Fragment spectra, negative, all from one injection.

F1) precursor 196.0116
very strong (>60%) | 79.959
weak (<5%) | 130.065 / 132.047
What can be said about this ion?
C5H10NO3S2-; most likely C5H11NO3S2 as [M-H]-. No structure assigned. It comes off at 0.5 min.
Candidates for C5H11NO3S2 [M-H]-, with the chance of each: 0.15 CCN(CC)C(=S)S(=O)(=O)O (in silico); 0.85 other

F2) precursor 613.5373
very strong (>60%) | 255.233 [C16H31O2-]
strong (25-60%) | 157.122 / 283.265 [C18H35O2-]
weak (<5%) | 61.992 / 129.059 / 256.237 / 284.264 / 410.231 / 528.280
Which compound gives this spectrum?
Ion formula C37H73O6-; adduct and structure open. It comes off at 0.7 min.

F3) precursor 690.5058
very strong (>60%) | 227.201 [C14H27O2-] / 255.233 [C16H31O2-] / 690.502 [C37H73NO8P- (precursor)]
strong (25-60%) | 253.214 / 688.495
medium (5-25%) | 241.214 / 254.219 / 256.242 / 281.251 [C18H33O2-] / 452.275 [C21H43NO7P-] / 452.293
weak (<5%) | 61.991 / 168.046 [C11H6NO-] / 199.129 / 201.109 / 228.198 [C13H26NO2-] / 281.265 / 283.250 / 327.214 / 426.221 / 433.259 / 434.242 / 434.265 / 453.262 / 462.287 / 480.305 / 480.327 / 506.312 / 631.353 / 686.339
What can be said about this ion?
C37H73NO8P-; most likely C37H74NO8P as [M-H]-. No structure assigned. It comes off at 0.6 min.
Candidates for C37H74NO8P [M-H]-, with the chance of each: 0.17 CCCCCCCCCCCCCCCC(=O)OCC(COP(=O)(O)OCCN(C)C)OC(=O)CCCCCCCCCCCCC; 0.04 CCCCCCCCCCCCCCCC(=O)OC(COC(=O)CCCCCCCCCCCCC)COP(=O)(O)OCCCCN; 0.03 CCCCCCCCCCCCCCC(=O)OCC(COP(=O)(O)OCCCCN)OC(=O)CCCCCCCCCCCCCC; 0.03 CCCCCCCCCCCCCC(=O)OCC(COP(=O)(OCC)OCCN(C)C)OC(=O)CCCCCCCCCCCCC; 0.73 other

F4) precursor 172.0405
very strong (>60%) | 144.046 [C9H6NO- loss of CO]
medium (5-25%) | 134.861 / 136.865
weak (<5%) | 41.001 / 41.998 / 57.978 / 58.997 / 61.988 / 65.998 / 70.000 / 78.917 / 79.951 / 80.918 / 88.036 / 102.037 / 116.053 / 142.021 / 172.042 [C10H6NO2- (precursor)]
What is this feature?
C10H6NO2-; most likely C10H7NO2 as [M-H]-. No structure assigned. It comes off at 0.8 min.
Candidates for C10H7NO2 [M-H]-, with the chance of each: 0.22 2-quinolinecarboxylic acid, O=C(O)c1ccc2ccccc2n1; 0.06 N-Phenylmaleimide, O=C1C=CC(=O)N1c1ccccc1; 0.72 other

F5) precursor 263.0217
very strong (>60%) | 150.033
medium (5-25%) | 79.957 / 121.028 / 165.056 [C9H9O3- loss of H2O4S]
weak (<5%) | 59.013 / 61.989 / 80.962 / 96.958 / 110.974 / 111.017 / 123.044 / 129.057 / 143.053 / 147.035 / 163.040 / 166.021 / 181.035 / 183.065 / 183.096 / 222.966
What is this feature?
Ion formula C9H11O7S-; adduct and structure open. It comes off at 0.8 min.

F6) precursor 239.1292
very strong (>60%) | 139.041 [C7H7O3-] / 154.065 / 195.138 [C12H19O2- loss of CO2]
strong (25-60%) | 69.000 / 101.060 [C5H9O2-] / 167.141 / 179.113 / 223.029
medium (5-25%) | 95.050 [C6H7O-] / 96.961 / 99.084 / 109.065 [C7H9O-] / 111.079 / 112.987 [C4HO4-] / 122.039 / 138.067 / 182.060
weak (<5%) | 59.012 / 59.017 / 59.970 / 67.054 / 74.990 / 79.952 / 79.960 / 81.066 / 91.022 / 91.934 / 94.078 / 94.981 / 122.025 / 125.096 / 135.116 / 149.006 / 151.111 / 164.084 / 167.029
What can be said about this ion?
C13H19O4-; most likely C13H20O4 as [M-H]-. No structure assigned. It comes off at 0.5 min.

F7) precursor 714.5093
very strong (>60%) | 714.519
strong (25-60%) | 253.216 [C16H29O2-]
medium (5-25%) | 255.237 / 279.237 / 281.251 [C18H33O2-]
weak (<5%) | 78.965 / 140.014 / 196.032 / 227.205 / 251.199 / 254.225 / 267.227 / 280.231 / 282.251 / 282.262 / 285.114 / 450.266 [C21H41NO7P-] / 450.305 / 452.275 / 458.277 / 460.286 [C23H43NO6P-] / 478.287 / 480.317 / 712.263 / 712.312
Which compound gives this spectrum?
[M-H]- of C39H74NO8P. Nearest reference: PE 16:1_18:1; the fit is partial. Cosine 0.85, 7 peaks. It comes off at 0.6 min.

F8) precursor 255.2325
very strong (>60%) | 255.233 [C16H31O2- (precursor)]
weak (<5%) | 176.074 / 237.222 [C16H29O- loss of H2O] / 241.212
What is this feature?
Ion formula C16H31O2-; adduct and structure open. It comes off at 0.7 min.

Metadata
Organism or sample type: Homo sapiens
Instrument: ABI Sciex 6600 TripleTOF
Material: Cultured cells
Genotype: wild type
Strain: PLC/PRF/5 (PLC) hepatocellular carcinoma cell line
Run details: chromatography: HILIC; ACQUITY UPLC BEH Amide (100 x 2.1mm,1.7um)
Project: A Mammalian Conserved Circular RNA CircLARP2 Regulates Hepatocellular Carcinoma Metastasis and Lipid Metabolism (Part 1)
